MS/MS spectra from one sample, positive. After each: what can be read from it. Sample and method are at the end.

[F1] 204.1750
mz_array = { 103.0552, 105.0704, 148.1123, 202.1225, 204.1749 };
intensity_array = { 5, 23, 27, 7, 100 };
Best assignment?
Composition C14H22N+; not identified further. (p = 1.00). RT 588 s.
Annotated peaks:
  204.1749 C14H22N+ precursor
  148.1123 C10H14N+ (loss of C4H8)
  105.0704 C8H9+ (loss of C6H13N)
  103.0552 C8H7+ (loss of C6H15N)

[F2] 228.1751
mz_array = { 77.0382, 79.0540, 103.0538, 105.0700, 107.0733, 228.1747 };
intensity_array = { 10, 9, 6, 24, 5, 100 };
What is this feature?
Composition C16H22N+; not identified further. (p = 0.99). RT 599 s.
Annotated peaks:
  228.1747 C16H22N+ precursor
  105.0700 C8H9+ (loss of C8H13N)
  103.0538 C8H7+ (loss of C8H15N)
  79.0540 C6H7+ (loss of C10H15N)
  77.0382 C6H5+ (loss of C10H17N)

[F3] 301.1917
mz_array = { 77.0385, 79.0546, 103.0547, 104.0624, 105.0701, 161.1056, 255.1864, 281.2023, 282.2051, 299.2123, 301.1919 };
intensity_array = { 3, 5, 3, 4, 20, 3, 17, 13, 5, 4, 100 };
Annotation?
Composition C18H25N2O2+; not identified further. (p = 0.94). RT 596 s.
Annotated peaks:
  301.1919 C18H25N2O2+ precursor
  255.1864 C17H23N2+ (loss of CH2O2)
  105.0701 C8H9+ (loss of C10H16N2O2)
  103.0547 C8H7+ (loss of C10H18N2O2)
  79.0546 C6H7+
  77.0385 C6H5+

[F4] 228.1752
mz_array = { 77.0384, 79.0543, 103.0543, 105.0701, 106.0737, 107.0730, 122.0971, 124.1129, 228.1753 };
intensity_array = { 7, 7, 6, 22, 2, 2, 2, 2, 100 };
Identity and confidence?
Composition C16H22N+; not identified further. (p = 0.99). RT 596 s.
Annotated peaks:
  228.1753 C16H22N+ precursor
  124.1129 C8H14N+ (loss of C8H8)
  122.0971 C8H12N+ (loss of C8H10)
  105.0701 C8H9+ (loss of C8H13N)
  103.0543 C8H7+ (loss of C8H15N)
  79.0543 C6H7+ (loss of C10H15N)
  77.0384 C6H5+ (loss of C10H17N)

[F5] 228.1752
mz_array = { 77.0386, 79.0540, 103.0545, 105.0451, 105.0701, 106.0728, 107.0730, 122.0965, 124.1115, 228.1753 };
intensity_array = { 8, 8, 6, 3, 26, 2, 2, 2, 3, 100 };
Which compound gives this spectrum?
Composition C16H22N+; not identified further. (p = 0.99). RT 597 s.
Annotated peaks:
  228.1753 C16H22N+ precursor
  124.1115 C8H14N+ (loss of C8H8)
  122.0965 C8H12N+ (loss of C8H10)
  105.0701 C8H9+ (loss of C8H13N)
  103.0545 C8H7+ (loss of C8H15N)
  79.0540 C6H7+ (loss of C10H15N)
  77.0386 C6H5+ (loss of C10H17N)

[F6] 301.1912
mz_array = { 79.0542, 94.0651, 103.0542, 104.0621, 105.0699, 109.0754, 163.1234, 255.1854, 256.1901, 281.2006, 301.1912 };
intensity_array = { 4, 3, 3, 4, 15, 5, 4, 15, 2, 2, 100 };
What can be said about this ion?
Composition C18H25N2O2+; not identified further. (p = 0.94). RT 599 s.
Annotated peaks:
  301.1912 C18H25N2O2+ precursor
  255.1854 C17H23N2+ (loss of CH2O2)
  163.1234 C10H15N2+ (loss of C8H10O2)
  109.0754 C6H9N2+ (loss of C12H16O2)
  105.0699 C8H9+ (loss of C10H16N2O2)
  103.0542 C8H7+ (loss of C10H18N2O2)
  94.0651 C6H8N+
  79.0542 C6H7+

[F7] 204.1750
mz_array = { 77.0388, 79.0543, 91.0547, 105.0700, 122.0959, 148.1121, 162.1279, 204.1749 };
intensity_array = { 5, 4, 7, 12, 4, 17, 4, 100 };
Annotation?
Composition C14H22N+; not identified further. (p = 1.00). RT 590 s.
Annotated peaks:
  204.1749 C14H22N+ precursor
  162.1279 C11H16N+ (loss of C3H6)
  148.1121 C10H14N+ (loss of C4H8)
  122.0959 C8H12N+ (loss of C6H10)
  105.0700 C8H9+ (loss of C6H13N)
  91.0547 C7H7+ (loss of C7H15N)
  79.0543 C6H7+ (loss of C8H15N)
  77.0388 C6H5+ (loss of C8H17N)

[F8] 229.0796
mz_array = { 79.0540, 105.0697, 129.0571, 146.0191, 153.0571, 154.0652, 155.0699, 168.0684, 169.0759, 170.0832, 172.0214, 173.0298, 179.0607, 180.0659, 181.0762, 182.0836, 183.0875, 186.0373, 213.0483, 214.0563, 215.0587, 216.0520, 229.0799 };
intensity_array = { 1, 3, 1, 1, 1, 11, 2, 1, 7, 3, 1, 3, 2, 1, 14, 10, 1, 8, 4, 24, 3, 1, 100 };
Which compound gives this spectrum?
C13H13N2S+; most likely C13H12N2S as [M+H]+. No structure assigned. (p = 0.97). RT 589 s.
Annotated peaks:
  229.0799 C13H13N2S+ precursor
  213.0483 C12H9N2S+ (loss of CH4)
  186.0373 C11H8NS+ (loss of C2H5N)
  181.0762 C12H9N2+ (loss of CH4S)
  179.0607 C12H7N2+ (loss of CH6S)
  172.0214 C10H6NS+ (loss of C3H7N)
  169.0759 C11H9N2+ (loss of C2H4S)
  154.0652 C11H8N+ (loss of C2H5NS)
  105.0697 C8H9+ (loss of C5H4N2S)
  79.0540 C6H7+ (loss of C7H6N2S)
Chance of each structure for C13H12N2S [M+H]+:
  23% 1-methyl-4-methylthio-beta-carboline, CSc1cnc(C)c2[nH]c3ccccc3c12
  77% other

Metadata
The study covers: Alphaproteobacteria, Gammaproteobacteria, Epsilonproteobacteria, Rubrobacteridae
Mass spectrometer: maXis
Preparation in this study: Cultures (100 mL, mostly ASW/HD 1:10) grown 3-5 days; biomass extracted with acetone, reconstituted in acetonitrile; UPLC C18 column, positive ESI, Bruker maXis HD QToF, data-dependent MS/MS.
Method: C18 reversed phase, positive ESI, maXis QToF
Extract: acetone extract of biomass
Material: bacterial cells
Project: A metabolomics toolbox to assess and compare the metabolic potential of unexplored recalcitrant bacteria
